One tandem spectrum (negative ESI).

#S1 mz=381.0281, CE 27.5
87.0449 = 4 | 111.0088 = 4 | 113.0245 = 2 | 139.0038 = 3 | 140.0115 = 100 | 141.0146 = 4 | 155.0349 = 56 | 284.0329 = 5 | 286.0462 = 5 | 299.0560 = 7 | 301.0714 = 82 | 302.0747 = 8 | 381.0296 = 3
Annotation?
Likely formula C16H14O9S ([M-H]-, ion C16H13O9S-). Class: Flavonoids. Confidence 0.99.
Annotated peaks: 381.0296: C16H13O9S- precursor; 301.0714: C16H13O6- (loss of SO3); 299.0560: C16H11O6- (loss of H2O3S); 155.0349: C7H7O4-; 140.0115: C6H4O4-•

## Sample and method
Organism listed for the study: Bassia scoparia
Acquired on: Q Exactive
Title: Reference metabolome of Bassia scoparia, several tissues, redundant spectra removed
